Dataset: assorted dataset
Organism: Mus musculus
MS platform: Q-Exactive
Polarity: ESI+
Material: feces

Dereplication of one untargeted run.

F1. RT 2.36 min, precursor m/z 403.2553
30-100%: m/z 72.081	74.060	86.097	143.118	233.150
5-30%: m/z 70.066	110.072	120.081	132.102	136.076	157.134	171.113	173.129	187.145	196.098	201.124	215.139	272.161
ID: Likely formula C18H34N4O6 ([M+H]+, ion C18H35N4O6+). (p = 0.96).
Peak assignments: 70.066 C4H8N+ | 72.081 C4H10N+ | 74.060 C3H8NO+ | 86.097 C5H12N+ | 110.072 C5H8N3+ | 120.081 C8H10N+ | 132.102 C6H14NO2+ | 136.076 C8H10NO+ | 143.118 C7H15N2O+ | 157.134 C8H17N2O+ | 171.113 C8H15N2O2+ | 173.129 C8H17N2O2+ | 187.145 C9H19N2O2+ | 196.098 C10H14NO3+ | 201.124 C9H17N2O3+ | 215.139 C10H19N2O3+ | 233.150 C10H21N2O4+ | 272.161 C12H22N3O4+

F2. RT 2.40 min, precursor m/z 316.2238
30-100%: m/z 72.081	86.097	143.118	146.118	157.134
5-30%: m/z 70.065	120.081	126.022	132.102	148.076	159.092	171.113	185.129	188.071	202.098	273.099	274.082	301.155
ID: Likely formula C15H29N3O4 ([M+H]+, ion C15H30N3O4+). (p = 0.96).
Peak assignments: 70.065 C4H8N+ | 72.081 C4H10N+ | 86.097 C5H12N+ | 120.081 C8H10N+ | 132.102 C6H14NO2+ | 143.118 C7H15N2O+ | 146.118 C7H16NO2+ | 148.076 C9H10NO+ | 157.134 C8H17N2O+ | 159.092 C10H11N2+ | 171.113 C8H15N2O2+ | 185.129 C9H17N2O2+

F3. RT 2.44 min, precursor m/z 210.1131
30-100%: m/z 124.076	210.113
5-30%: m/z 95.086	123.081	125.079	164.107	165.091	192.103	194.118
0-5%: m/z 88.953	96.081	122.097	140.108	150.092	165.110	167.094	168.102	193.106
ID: Ion formula C11H16NO3+; adduct and structure open. (p = 0.99).
Peak assignments: 95.086 C7H11+ | 96.081 C6H10N+ | 123.081 C8H11O+ (C3H5NO2 lost) | 124.076 C7H10NO+ (C4H6O2 lost) | 164.107 C10H14NO+ (CH2O2 lost) | 165.091 C10H13O2+ (CH3NO lost) | 168.102 C9H14NO2+ (C2H2O lost) | 192.103 C11H14NO2+ (H2O lost) | 210.113 C11H16NO3+ (precursor)

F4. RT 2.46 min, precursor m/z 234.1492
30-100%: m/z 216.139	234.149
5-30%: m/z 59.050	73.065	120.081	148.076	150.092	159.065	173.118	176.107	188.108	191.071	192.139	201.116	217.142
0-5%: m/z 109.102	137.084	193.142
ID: Ion formula C14H20NO2+; adduct and structure open. (p = 0.97).
Peak assignments: 59.050 C3H7O+ | 73.065 C4H9O+ | 109.102 C8H13+ | 120.081 C8H10N+ | 137.084 C8H11NO+• | 148.076 C9H10NO+ (C5H10O lost) | 150.092 C9H12NO+ (C5H8O lost) | 176.107 C11H14NO+ (C3H6O lost) | 188.108 C12H14NO+ (C2H6O lost) | 192.139 C12H18NO+ (C2H2O lost) | 201.116 C13H15NO+• | 216.139 C14H18NO+ (H2O lost) | 234.149 C14H20NO2+ (precursor)

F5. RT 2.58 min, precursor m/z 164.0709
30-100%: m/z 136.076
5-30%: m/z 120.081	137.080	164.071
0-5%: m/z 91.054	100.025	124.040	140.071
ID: Ion formula C9H10NO2+; adduct and structure open. (p = 1.00).
Peak assignments: 120.081 C8H10N+ (CO2 lost) | 136.076 C8H10NO+ (CO lost) | 164.071 C9H10NO2+ (precursor)

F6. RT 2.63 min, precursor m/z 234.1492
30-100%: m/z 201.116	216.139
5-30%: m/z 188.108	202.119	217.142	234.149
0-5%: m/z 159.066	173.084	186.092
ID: Ion formula C14H20NO2+; adduct and structure open. Likely class: Indoles and derivatives. (p = 1.00).
Peak assignments: 188.108 C12H14NO+ (C2H6O lost) | 201.116 C13H15NO+• | 216.139 C14H18NO+ (H2O lost) | 234.149 C14H20NO2+ (precursor)

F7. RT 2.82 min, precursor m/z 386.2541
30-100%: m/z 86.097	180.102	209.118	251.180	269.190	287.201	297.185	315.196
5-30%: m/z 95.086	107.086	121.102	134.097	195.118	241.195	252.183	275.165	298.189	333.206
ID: Ion formula C20H36NO6+; adduct and structure open. (p = 0.97).
Peak assignments: 95.086 C7H11+ | 107.086 C8H11+ | 121.102 C9H13+ | 180.102 C10H14NO2+ | 195.118 C15H15+ | 209.118 C12H17O3+ | 241.195 C18H25+ | 251.180 C19H23+ | 269.190 C19H25O+ | 275.165 C17H23O3+ | 287.201 C19H27O2+ (CH9NO4 lost) | 297.185 C20H25O2+ (H11NO4 lost) | 315.196 C20H27O3+ (H9NO3 lost) | 333.206 C20H29O4+ (2 H2O + NH3 lost)

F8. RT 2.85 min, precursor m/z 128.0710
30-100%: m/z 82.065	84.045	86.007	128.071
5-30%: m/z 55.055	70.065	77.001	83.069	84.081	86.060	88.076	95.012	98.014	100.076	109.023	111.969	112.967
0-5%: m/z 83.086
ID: Ion formula C6H10NO2+; adduct and structure open. Possibly formed in the source. (p = 1.00).
Peak assignments: 55.055 C4H7+ (C2H3NO2 lost) | 70.065 C4H8N+ (C2H2O2 lost) | 82.065 C5H8N+ (CH2O2 lost) | 84.045 C4H6NO+ (C2H4O lost) | 84.081 C5H10N+ (CO2 lost) | 86.060 C4H8NO+ (C2H2O lost) | 100.076 C5H10NO+ (CO lost) | 128.071 C6H10NO2+ (precursor)

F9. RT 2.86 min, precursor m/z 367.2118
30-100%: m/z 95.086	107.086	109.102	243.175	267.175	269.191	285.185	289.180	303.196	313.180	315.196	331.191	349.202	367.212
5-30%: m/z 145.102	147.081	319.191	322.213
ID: Formula only (level 4): ion C20H31O6+; adduct uncertain.
Peak assignments: 95.086 C7H11+ | 107.086 C8H11+ | 109.102 C8H13+ | 145.102 C11H13+ | 147.081 C10H11O+ | 243.175 C17H23O+ | 267.175 C19H23O+ | 269.191 C19H25O+ (CH6O5 lost) | 285.185 C19H25O2+ (CH6O4 lost) | 289.180 C18H25O3+ (C2H6O3 lost) | 303.196 C19H27O3+ (CH2O2 + H2O lost) | 313.180 C20H25O3+ (3 H2O lost) | 319.191 C19H27O4+ (CH4O2 lost) | 331.191 C20H27O4+ (2 H2O lost) | 349.202 C20H29O5+ (H2O lost) | 367.212 C20H31O6+ (precursor)

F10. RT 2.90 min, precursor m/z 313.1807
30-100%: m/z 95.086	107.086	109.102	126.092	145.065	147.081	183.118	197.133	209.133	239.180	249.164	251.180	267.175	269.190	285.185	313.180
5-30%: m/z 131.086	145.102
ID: Ion formula C20H25O3+; adduct and structure open. (p = 1.00).
Peak assignments: 95.086 C7H11+ | 107.086 C8H11+ | 109.102 C8H13+ | 131.086 C10H11+ | 145.065 C10H9O+ | 145.102 C11H13+ | 147.081 C10H11O+ | 183.118 C14H15+ | 197.133 C15H17+ | 209.133 C16H17+ | 239.180 C18H23+ (C2H2O3 lost) | 249.164 C19H21+ (CH2O2 + H2O lost) | 251.180 C19H23+ (CH2O3 lost) | 267.175 C19H23O+ (CH2O2 lost) | 269.190 C19H25O+ (CO2 lost) | 285.185 C19H25O2+ (CO lost) | 313.180 C20H25O3+ (precursor)

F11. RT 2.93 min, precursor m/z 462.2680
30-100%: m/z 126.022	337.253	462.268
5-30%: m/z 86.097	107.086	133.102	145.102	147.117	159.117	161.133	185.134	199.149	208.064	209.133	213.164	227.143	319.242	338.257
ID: Level 3: related to the [M+H-2H2O]+ ion of (((7a,12b)-7,12-dihydroxy-24-oxocholan-24-yl)amino)ethanesulfonic acid, CC(CCC(=O)NCCS(=O)(=O)O)C1CCC2C3C(O)CC4CCCCC4(C)C3CC(O)C12C, with -H2 (-2.0157 Da). Ion formula C26H40NO4S+. The link is tentative.
Peak assignments: 107.086 C8H11+ | 126.022 C2H8NO3S+ | 133.102 C10H13+ | 145.102 C11H13+ | 147.117 C11H15+ | 159.117 C12H15+ | 161.133 C12H17+ | 185.134 C14H17+ | 199.149 C15H19+ | 208.064 C7H14NO4S+ | 209.133 C16H17+ | 213.164 C16H21+ | 227.143 C16H19O+ | 319.242 C24H31+ | 337.253 C24H33O+ | 462.268 C26H40NO4S+ (precursor)

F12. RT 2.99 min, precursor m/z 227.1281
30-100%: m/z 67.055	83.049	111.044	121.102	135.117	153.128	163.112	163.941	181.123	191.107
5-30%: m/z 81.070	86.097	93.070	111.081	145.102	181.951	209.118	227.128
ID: Formula only (level 4): ion C12H19O4+; adduct uncertain.
Peak assignments: 67.055 C5H7+ | 81.070 C6H9+ | 83.049 C5H7O+ | 93.070 C7H9+ | 111.044 C6H7O2+ | 111.081 C7H11O+ | 121.102 C9H13+ | 135.117 C10H15+ (C2H4O4 lost) | 145.102 C11H13+ (CH6O4 lost) | 153.128 C10H17O+ (C2H2O3 lost) | 163.112 C11H15O+ (CH2O2 + H2O lost) | 181.123 C11H17O2+ (CH2O2 lost) | 191.107 C12H15O2+ (2 H2O lost) | 209.118 C12H17O3+ (H2O lost) | 227.128 C12H19O4+ (precursor)

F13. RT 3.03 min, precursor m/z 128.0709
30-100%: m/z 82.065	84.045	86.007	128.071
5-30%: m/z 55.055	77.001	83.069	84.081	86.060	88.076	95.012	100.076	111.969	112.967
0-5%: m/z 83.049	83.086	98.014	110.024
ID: Ion formula C6H10NO2+; adduct and structure open. (p = 1.00).
Peak assignments: 55.055 C4H7+ (C2H3NO2 lost) | 82.065 C5H8N+ (CH2O2 lost) | 83.049 C5H7O+ (CH3NO lost) | 84.045 C4H6NO+ (C2H4O lost) | 84.081 C5H10N+ (CO2 lost) | 86.060 C4H8NO+ (C2H2O lost) | 100.076 C5H10NO+ (CO lost) | 128.071 C6H10NO2+ (precursor)
Possible structures for C6H11NO3 [M+H-H2O]+ (probability): Allysine, NC(CCCC=O)C(=O)O, p=0.07 | 5-oxo-norleucine, CC(=O)CCC(N)C(=O)O, p=0.04 | 4-amino-5-oxohexanoic acid, CC(=O)C(N)CCC(=O)O, p=0.04 | other, p=0.85

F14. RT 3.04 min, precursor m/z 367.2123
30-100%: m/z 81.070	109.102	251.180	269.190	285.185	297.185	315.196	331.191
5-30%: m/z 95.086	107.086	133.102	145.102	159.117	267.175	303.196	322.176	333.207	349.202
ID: Formula only (level 4): ion C20H31O6+; adduct uncertain.
Peak assignments: 81.070 C6H9+ | 95.086 C7H11+ | 107.086 C8H11+ | 109.102 C8H13+ | 133.102 C10H13+ | 145.102 C11H13+ | 159.117 C12H15+ | 251.180 C19H23+ | 267.175 C19H23O+ | 269.190 C19H25O+ (CH6O5 lost) | 285.185 C19H25O2+ (CH6O4 lost) | 303.196 C19H27O3+ (CH2O2 + H2O lost) | 331.191 C20H27O4+ (2 H2O lost) | 349.202 C20H29O5+ (H2O lost)

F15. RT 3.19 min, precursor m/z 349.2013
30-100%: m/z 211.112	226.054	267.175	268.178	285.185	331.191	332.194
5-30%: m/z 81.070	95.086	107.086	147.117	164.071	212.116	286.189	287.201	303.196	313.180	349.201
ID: Likely formula C20H28O5 ([M+H]+, ion C20H29O5+). (p = 0.94).
Peak assignments: 81.070 C6H9+ | 95.086 C7H11+ | 107.086 C8H11+ | 147.117 C11H15+ | 267.175 C19H23O+ (CH6O4 lost) | 285.185 C19H25O2+ (CH2O2 + H2O lost) | 287.201 C19H27O2+ (CH2O3 lost) | 303.196 C19H27O3+ (CH2O2 lost) | 313.180 C20H25O3+ (2 H2O lost) | 331.191 C20H27O4+ (H2O lost) | 349.201 C20H29O5+ (precursor)

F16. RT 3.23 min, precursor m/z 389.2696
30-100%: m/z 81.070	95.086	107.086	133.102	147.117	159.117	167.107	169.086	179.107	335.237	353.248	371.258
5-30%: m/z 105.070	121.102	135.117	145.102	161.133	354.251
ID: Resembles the [M+H]+ spectrum of 9-acetyl-17-hydroxy-10,14-dimethyl-20-oxahexacyclo[11.9.0.0<2,10>.0<4,9>.0<14, 19>.0<19,21>]docosane (CC(=O)C12CCCCC1CC1C3CC4OC45CC(O)CCC5(C)C3CCC12C, m/z 387.2894); the precursor differs by +O -CH2. That gives C24H36O4 ([M+H]+). The formula is firmer than the structure.
Peak assignments: 81.070 C6H9+ | 95.086 C7H11+ | 105.070 C8H9+ | 107.086 C8H11+ | 121.102 C9H13+ | 133.102 C10H13+ | 135.117 C10H15+ | 145.102 C11H13+ | 147.117 C11H15+ | 159.117 C12H15+ | 161.133 C12H17+ | 179.107 C11H15O2+ | 335.237 C24H31O+ (3 H2O lost) | 353.248 C24H33O2+ (2 H2O lost) | 371.258 C24H35O3+ (H2O lost)

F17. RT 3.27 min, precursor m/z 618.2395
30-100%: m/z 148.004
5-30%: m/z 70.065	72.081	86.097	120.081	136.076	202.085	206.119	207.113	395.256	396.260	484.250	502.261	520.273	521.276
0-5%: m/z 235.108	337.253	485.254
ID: Likely formula C26H45NO10S2 ([M+Na]+, ion C26H45NNaO10S2+). Likely class: Steroids and steroid derivatives. (p = 0.95).
Peak assignments: 70.065 C4H8N+ | 72.081 C4H10N+ | 86.097 C5H12N+ | 120.081 C8H10N+ | 136.076 C8H10NO+ | 148.004 C2H7NNaO3S+ | 202.085 C10H13NNaO2+ | 206.119 C12H16NO2+ | 502.261 C25H42O8S+• | 520.273 C26H43NNaO6S+ (H2O4S lost)
Possible structures for C26H45NO10S2 [M+Na]+ (probability): CC(CCC(=O)NCCS(=O)(=O)O)C1CCC2C3C(OS(=O)(=O)O)CC4CC(O)CCC4(C)C3CC(O)C12C, p=0.10 | 3-Sulfocholyltaurine, CC(CCC(=O)NCCS(=O)(=O)O)C1CCC2C3C(O)CC4CC(OS(=O)(=O)O)CCC4(C)C3CC(O)C12C, p=0.09 | CC(CCC(=O)NCCS(=O)(=O)O)C1CCC2C3C(OS(=O)(=O)O)C(O)C4CC(O)CCC4(C)C3CCC12C, p=0.06 | other, p=0.75

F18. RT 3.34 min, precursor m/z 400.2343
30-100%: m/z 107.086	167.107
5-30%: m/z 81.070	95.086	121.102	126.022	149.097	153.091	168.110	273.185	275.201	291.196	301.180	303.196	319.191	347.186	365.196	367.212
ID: Likely formula C20H30O7 ([M+NH4]+, ion C20H34NO7+). (p = 0.92).
Peak assignments: 81.070 C6H9+ | 95.086 C7H11+ | 107.086 C8H11+ | 121.102 C9H13+ | 149.097 C10H13O+ | 153.091 C9H13O2+ | 167.107 C10H15O2+ | 273.185 C18H25O2+ | 275.201 C18H27O2+ | 291.196 C18H27O3+ | 301.180 C19H25O3+ (CH9NO4 lost) | 303.196 C19H27O3+ (CH7NO4 lost) | 319.191 C19H27O4+ (CH7NO3 lost) | 347.186 C20H27O5+ (2 H2O + NH3 lost) | 365.196 C20H29O6+ (H2O + NH3 lost)

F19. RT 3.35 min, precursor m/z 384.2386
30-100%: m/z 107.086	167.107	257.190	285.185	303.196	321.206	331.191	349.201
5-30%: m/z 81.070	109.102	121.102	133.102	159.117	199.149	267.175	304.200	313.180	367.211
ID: Ion formula C20H34NO6+; adduct and structure open. (p = 1.00).
Peak assignments: 81.070 C6H9+ | 107.086 C8H11+ | 109.102 C8H13+ | 121.102 C9H13+ | 133.102 C10H13+ | 159.117 C12H15+ | 167.107 C10H15O2+ | 199.149 C15H19+ | 257.190 C18H25O+ | 267.175 C19H23O+ | 285.185 C19H25O2+ (CH9NO4 lost) | 303.196 C19H27O3+ (CH7NO3 lost) | 313.180 C20H25O3+ (H9NO3 lost) | 321.206 C19H29O4+ (CH5NO2 lost) | 331.191 C20H27O4+ (2 H2O + NH3 lost) | 349.201 C20H29O5+ (H2O + NH3 lost)

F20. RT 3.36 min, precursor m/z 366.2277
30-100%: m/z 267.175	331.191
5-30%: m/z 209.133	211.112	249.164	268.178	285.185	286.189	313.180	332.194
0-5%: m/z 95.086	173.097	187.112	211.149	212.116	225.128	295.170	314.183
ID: Likely formula C20H28O5 ([M+NH4]+, ion C20H32NO5+). (p = 0.95).
Peak assignments: 173.097 C12H13O+ | 249.164 C19H21+ | 267.175 C19H23O+ (CH9NO4 lost) | 285.185 C19H25O2+ (CH7NO3 lost) | 313.180 C20H25O3+ (2 H2O + NH3 lost) | 331.191 C20H27O4+ (H2O + NH3 lost)

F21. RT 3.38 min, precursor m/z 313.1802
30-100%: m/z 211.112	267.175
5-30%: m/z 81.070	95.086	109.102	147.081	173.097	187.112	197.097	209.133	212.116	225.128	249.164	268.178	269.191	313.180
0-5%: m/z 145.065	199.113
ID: Ion formula C20H25O3+; adduct and structure open. (p = 1.00).
Peak assignments: 81.070 C6H9+ | 95.086 C7H11+ | 109.102 C8H13+ | 145.065 C10H9O+ | 147.081 C10H11O+ | 173.097 C12H13O+ | 187.112 C13H15O+ | 197.097 C14H13O+ | 199.113 C14H15O+ | 209.133 C16H17+ | 211.112 C15H15O+ | 225.128 C16H17O+ (C4H8O2 lost) | 249.164 C19H21+ (CH2O2 + H2O lost) | 267.175 C19H23O+ (CH2O2 lost) | 269.191 C19H25O+ (CO2 lost) | 313.180 C20H25O3+ (precursor)

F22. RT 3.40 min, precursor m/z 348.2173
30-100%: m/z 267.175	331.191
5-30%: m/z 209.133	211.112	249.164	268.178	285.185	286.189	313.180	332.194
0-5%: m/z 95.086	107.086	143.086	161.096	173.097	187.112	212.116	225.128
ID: Likely formula C20H26O4 ([M+NH4]+, ion C20H30NO4+). (p = 0.97).
Peak assignments: 95.086 C7H11+ | 107.086 C8H11+ | 143.086 C11H11+ | 161.096 C11H13O+ | 173.097 C12H13O+ | 249.164 C19H21+ (CH9NO4 lost) | 267.175 C19H23O+ (CH7NO3 lost) | 285.185 C19H25O2+ (CH5NO2 lost) | 313.180 C20H25O3+ (H2O + NH3 lost) | 331.191 C20H27O4+ (NH3 lost)
Possible structures for C20H26O4 [M+NH4]+ (probability): C=C(CO)c1ccc2c(c1)C(O)CC1C(C)(C(=O)O)CCCC21C, p=0.07 | 15-Hydroxy-7-oxodehydroabietic acid, CC(C)(O)c1ccc2c(c1)C(=O)CC1C(C)(C(=O)O)CCCC21C, p=0.03 | other, p=0.90

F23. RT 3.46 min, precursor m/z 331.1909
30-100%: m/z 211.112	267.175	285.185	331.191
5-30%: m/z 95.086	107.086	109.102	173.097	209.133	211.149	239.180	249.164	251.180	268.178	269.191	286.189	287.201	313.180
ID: Ion formula C20H27O4+; adduct and structure open. (p = 1.00).
Peak assignments: 95.086 C7H11+ | 107.086 C8H11+ | 109.102 C8H13+ | 173.097 C12H13O+ | 209.133 C16H17+ | 211.112 C15H15O+ | 211.149 C16H19+ | 239.180 C18H23+ (C2H4O4 lost) | 249.164 C19H21+ (CH6O4 lost) | 251.180 C19H23+ (CH4O4 lost) | 267.175 C19H23O+ (CH2O2 + H2O lost) | 269.191 C19H25O+ (CH2O3 lost) | 285.185 C19H25O2+ (CH2O2 lost) | 287.201 C19H27O2+ (CO2 lost) | 313.180 C20H25O3+ (H2O lost) | 331.191 C20H27O4+ (precursor)

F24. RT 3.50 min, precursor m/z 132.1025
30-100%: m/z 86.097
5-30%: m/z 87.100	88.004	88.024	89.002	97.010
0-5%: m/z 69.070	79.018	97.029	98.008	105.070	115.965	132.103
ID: Likely formula C6H13NO2 ([M+H]+, ion C6H14NO2+). (p = 0.98).
Peak assignments: 69.070 C5H9+ (CH5NO2 lost) | 86.097 C5H12N+ (CH2O2 lost) | 132.103 C6H14NO2+ (precursor)
Possible structures for C6H13NO2 [M+H]+ (probability): Leucine, CC(C)CC(N)C(=O)O, p=0.13 | Isoleucine, CCC(C)C(N)C(=O)O, p=0.06 | Norleucine, CCCCC(N)C(=O)O, p=0.04 | other, p=0.77

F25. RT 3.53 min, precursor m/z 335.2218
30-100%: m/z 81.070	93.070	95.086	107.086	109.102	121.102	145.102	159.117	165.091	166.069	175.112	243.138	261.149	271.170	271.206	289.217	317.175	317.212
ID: Ion formula C20H31O4+; adduct and structure open. (p = 1.00).
Peak assignments: 81.070 C6H9+ | 93.070 C7H9+ | 95.086 C7H11+ | 107.086 C8H11+ | 109.102 C8H13+ | 121.102 C9H13+ | 145.102 C11H13+ | 159.117 C12H15+ | 165.091 C10H13O2+ | 175.112 C12H15O+ | 261.149 C16H21O3+ (C4H10O lost) | 271.170 C18H23O2+ (C2H8O2 lost) | 271.206 C19H27O+ (CH2O2 + H2O lost) | 289.217 C19H29O2+ (CH2O2 lost) | 317.212 C20H29O3+ (H2O lost)

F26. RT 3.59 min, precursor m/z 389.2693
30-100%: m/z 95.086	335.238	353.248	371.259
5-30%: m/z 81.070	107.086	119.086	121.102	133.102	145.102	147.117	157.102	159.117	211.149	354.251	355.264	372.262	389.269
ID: Ion formula C24H37O4+; adduct and structure open. (p = 1.00).
Peak assignments: 81.070 C6H9+ | 95.086 C7H11+ | 107.086 C8H11+ | 119.086 C9H11+ | 121.102 C9H13+ | 133.102 C10H13+ | 145.102 C11H13+ | 147.117 C11H15+ | 157.102 C12H13+ | 159.117 C12H15+ | 211.149 C16H19+ | 335.238 C24H31O+ (3 H2O lost) | 353.248 C24H33O2+ (2 H2O lost) | 371.259 C24H35O3+ (H2O lost) | 389.269 C24H37O4+ (precursor)

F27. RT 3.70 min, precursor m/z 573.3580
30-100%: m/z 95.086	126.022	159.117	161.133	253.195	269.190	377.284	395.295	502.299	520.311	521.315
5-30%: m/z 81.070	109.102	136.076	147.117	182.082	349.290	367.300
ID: Likely formula C29H49NO7S ([M+NH4]+, ion C29H53N2O7S+). (p = 0.98).
Peak assignments: 81.070 C6H9+ | 95.086 C7H11+ | 109.102 C8H13+ | 126.022 C2H8NO3S+ | 136.076 C8H10NO+ | 147.117 C11H15+ | 159.117 C12H15+ | 161.133 C12H17+ | 182.082 C9H12NO3+ | 253.195 C19H25+ | 269.190 C19H25O+ | 367.300 C26H39O+ | 502.299 C29H44NO4S+ (H9NO3 lost) | 520.311 C29H46NO5S+ (2 H2O + NH3 lost)

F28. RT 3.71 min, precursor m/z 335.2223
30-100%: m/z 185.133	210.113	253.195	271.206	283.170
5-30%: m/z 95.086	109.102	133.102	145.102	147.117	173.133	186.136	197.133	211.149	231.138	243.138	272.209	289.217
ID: Ion formula C20H31O4+; adduct and structure open. (p = 1.00).
Peak assignments: 95.086 C7H11+ | 109.102 C8H13+ | 133.102 C10H13+ | 145.102 C11H13+ | 147.117 C11H15+ | 173.133 C13H17+ | 185.133 C14H17+ | 231.138 C15H19O2+ | 253.195 C19H25+ (CH6O4 lost) | 271.206 C19H27O+ (CH2O2 + H2O lost) | 283.170 C19H23O2+ (CH8O2 lost) | 289.217 C19H29O2+ (CH2O2 lost)

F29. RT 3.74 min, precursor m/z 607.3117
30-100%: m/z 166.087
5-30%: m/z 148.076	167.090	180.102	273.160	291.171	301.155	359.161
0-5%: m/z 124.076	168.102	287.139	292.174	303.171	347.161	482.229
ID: Likely formula C33H42N4O7 ([M+H]+, ion C33H43N4O7+). Likely class: Tetrapyrroles and derivatives. (p = 0.94).
Peak assignments: 148.076 C9H10NO+ | 166.087 C9H12NO2+ | 180.102 C10H14NO2+ | 273.160 C16H21N2O2+ | 291.171 C16H23N2O3+ | 301.155 C17H21N2O3+ | 359.161 C19H23N2O5+
